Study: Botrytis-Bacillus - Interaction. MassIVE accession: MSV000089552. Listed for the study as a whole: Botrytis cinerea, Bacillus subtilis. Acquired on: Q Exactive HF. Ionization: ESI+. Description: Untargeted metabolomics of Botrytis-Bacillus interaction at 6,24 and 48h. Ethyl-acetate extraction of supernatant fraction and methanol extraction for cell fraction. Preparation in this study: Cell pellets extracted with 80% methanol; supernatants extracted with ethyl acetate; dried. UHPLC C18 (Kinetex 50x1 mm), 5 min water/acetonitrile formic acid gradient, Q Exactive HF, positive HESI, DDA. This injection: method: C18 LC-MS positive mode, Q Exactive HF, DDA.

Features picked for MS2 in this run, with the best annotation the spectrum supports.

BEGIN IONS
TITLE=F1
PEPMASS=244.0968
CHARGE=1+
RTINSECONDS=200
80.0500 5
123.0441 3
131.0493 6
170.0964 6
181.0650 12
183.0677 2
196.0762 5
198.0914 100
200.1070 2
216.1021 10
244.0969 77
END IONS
Composition C14H14NO3+; not identified further. Confidence 1.00.

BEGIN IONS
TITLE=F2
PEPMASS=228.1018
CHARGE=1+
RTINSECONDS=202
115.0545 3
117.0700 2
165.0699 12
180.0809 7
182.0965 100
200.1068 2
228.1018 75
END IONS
Composition C14H14NO2+; not identified further. Confidence 1.00.

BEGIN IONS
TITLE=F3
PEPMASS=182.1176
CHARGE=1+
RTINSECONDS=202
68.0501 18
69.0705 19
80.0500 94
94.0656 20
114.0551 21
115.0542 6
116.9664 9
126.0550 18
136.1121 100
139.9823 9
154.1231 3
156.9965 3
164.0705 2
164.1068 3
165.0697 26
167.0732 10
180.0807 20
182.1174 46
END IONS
Composition C10H16NO2+; not identified further. Likely class: Carboxylic acids and derivatives. Confidence 1.00.

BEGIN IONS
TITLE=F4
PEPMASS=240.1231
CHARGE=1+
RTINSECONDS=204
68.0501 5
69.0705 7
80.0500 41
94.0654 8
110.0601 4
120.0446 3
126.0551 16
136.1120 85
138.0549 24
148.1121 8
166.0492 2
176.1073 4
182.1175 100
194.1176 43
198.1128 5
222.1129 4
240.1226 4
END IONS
Ion C12H18NO4+, likely [M+H]+ of C12H17NO4; structure open. Confidence 0.99.
Structure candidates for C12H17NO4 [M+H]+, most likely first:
2-[2-(2-hydroxyacetyl)pyrrol-1-yl]-3-methylpentanoic acid, CCC(C)C(C(=O)O)n1cccc1C(=O)CO (0.12)
not listed (0.88)

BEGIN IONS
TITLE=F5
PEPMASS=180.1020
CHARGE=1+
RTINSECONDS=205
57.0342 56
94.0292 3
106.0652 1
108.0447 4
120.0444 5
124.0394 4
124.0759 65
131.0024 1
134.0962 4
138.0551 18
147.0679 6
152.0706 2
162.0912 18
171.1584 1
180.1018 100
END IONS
Ion C10H14NO2+, likely [M+H]+ of C10H13NO2; structure open. Confidence 0.96.

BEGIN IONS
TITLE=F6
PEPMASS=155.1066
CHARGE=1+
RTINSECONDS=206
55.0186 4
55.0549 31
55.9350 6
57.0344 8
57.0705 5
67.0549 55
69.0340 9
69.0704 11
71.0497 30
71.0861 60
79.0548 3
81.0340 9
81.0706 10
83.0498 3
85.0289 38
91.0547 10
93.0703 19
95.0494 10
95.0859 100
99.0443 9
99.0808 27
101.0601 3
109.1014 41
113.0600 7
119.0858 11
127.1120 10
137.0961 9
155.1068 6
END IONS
Fragments: 109.1014 C8H13+, 95.0859 C7H11+, 85.0289 C4H5O2+, 71.0861 C5H11+, 67.0549 C5H7+, 55.0549 C4H7+. Composition C9H15O2+; not identified further. Confidence 1.00.
Structure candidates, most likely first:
5-pentyl-3H-furan-2-one, CCCCCC1=CCC(=O)O1 as [M+H]+ (0.10)
4-oxononanoic acid, CCCCCC(=O)CCC(=O)O as [M+H-H2O]+ (0.06)
not listed (0.84)

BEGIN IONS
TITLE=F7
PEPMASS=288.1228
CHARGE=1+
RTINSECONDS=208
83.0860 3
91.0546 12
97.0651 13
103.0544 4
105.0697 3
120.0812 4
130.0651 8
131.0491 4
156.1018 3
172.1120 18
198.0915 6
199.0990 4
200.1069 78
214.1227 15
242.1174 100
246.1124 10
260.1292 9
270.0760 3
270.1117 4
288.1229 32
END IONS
Composition C16H18NO4+; not identified further. Likely class: Carboxylic acids and derivatives. Confidence 1.00.

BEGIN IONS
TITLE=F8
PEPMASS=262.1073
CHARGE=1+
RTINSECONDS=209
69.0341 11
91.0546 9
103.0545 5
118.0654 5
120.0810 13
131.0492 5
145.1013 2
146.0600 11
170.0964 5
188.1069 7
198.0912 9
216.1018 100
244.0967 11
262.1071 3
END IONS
Composition C14H16NO4+; not identified further. Likely class: Carboxylic acids and derivatives. Confidence 1.00.
Structure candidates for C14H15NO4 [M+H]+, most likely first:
CC1CC(=O)N(C(Cc2ccccc2)C(=O)O)C1=O (0.24)
not listed (0.76)

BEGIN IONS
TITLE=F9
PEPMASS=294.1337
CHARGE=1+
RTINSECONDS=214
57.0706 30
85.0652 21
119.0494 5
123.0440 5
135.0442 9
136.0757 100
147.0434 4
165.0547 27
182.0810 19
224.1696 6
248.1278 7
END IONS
Ion C15H20NO5+, likely [M+H]+ of C15H19NO5; structure open. Confidence 0.99.

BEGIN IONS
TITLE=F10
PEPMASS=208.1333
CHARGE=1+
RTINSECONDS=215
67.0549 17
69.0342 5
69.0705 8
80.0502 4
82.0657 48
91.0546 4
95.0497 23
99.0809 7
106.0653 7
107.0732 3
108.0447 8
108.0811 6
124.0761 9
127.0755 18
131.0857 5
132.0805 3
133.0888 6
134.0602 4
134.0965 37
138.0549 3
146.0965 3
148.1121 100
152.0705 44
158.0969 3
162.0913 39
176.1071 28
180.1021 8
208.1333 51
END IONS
Composition C12H18NO2+; not identified further. Confidence 0.99.

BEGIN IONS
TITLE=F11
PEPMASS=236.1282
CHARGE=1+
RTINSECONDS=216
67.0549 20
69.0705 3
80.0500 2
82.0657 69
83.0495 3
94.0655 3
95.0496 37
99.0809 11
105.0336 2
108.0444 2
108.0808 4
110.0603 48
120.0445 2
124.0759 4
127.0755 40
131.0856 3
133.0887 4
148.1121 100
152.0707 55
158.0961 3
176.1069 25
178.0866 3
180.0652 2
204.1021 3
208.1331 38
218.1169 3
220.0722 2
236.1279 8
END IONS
Main product ions: 152.0707 C8H10NO2+, 148.1121 C10H14N+, 110.0603 C6H8NO+, 82.0657 C5H8N+. Ion C13H18NO3+, likely [M+H]+ of C13H17NO3; structure open. Confidence 0.86.

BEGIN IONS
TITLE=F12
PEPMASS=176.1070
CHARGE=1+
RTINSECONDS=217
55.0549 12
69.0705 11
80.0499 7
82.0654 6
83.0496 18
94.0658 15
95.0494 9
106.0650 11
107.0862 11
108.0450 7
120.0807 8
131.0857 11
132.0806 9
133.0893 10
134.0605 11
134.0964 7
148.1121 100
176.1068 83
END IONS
Composition C11H14NO+; not identified further. Confidence 0.99.

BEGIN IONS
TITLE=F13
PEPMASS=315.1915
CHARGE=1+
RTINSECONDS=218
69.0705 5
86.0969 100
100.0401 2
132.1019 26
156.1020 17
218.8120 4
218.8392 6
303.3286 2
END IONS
Peaks explained: 156.1020 C8H14NO2+, 132.1019 C6H14NO2+, 86.0969 C5H12N+, 69.0705 C5H9+. Ion C15H27N2O5+, likely [M+H]+ of C15H26N2O5; structure open. Confidence 0.98.

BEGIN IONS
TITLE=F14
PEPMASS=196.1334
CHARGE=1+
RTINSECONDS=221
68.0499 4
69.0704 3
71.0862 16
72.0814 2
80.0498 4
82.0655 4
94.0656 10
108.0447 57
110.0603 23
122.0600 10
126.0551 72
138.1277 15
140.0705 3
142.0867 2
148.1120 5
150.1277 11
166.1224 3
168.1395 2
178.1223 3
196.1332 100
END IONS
Composition C11H18NO2+; not identified further. Confidence 1.00.

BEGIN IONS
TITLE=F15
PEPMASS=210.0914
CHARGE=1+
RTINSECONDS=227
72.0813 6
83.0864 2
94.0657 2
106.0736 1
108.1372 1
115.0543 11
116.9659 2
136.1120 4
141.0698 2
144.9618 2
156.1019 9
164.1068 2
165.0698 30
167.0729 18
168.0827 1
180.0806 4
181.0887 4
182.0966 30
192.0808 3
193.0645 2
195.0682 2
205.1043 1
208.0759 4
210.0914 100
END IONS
Composition C14H12NO+; not identified further. Confidence 1.00.

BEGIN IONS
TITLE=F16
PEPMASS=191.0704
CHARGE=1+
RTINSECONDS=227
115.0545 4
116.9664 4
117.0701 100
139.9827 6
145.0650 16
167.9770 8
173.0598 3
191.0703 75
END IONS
Composition C11H11O3+; not identified further. Confidence 1.00.

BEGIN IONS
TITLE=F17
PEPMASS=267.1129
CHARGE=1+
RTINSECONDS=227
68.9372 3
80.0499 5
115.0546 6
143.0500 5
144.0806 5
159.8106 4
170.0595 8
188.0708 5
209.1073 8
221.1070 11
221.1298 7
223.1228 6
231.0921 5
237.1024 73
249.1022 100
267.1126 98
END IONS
Ion C16H15N2O2+, likely [M+H]+ of C16H14N2O2; structure open. Confidence 0.92.

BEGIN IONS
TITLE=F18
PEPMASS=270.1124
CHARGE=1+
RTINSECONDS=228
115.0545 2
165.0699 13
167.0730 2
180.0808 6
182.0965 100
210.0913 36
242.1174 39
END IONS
Ion C16H16NO3+, likely [M+H]+ of C16H15NO3; structure open. Confidence 0.98.

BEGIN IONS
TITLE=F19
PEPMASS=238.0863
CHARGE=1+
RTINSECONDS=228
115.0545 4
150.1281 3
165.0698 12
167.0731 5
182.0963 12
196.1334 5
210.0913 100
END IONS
Composition C15H12NO2+; not identified further. Confidence 1.00.
Structure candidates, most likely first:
Amfenac, Nc1c(CC(=O)O)cccc1C(=O)c1ccccc1 as [M+H-H2O]+ (0.10)
3-hydroxybenzo[b][1]benzazepine-11-carbaldehyde, O=CN1c2ccccc2C=Cc2cc(O)ccc21 as [M+H]+ (0.04)
not listed (0.86)

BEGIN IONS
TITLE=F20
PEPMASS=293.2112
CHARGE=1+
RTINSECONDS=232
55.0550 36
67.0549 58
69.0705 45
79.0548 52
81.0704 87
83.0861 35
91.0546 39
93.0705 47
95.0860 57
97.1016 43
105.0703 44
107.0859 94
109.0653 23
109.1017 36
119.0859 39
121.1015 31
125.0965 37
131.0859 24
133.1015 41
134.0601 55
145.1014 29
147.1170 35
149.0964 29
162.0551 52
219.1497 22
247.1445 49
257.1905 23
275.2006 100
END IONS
Composition C18H29O3+; not identified further. Confidence 1.00.
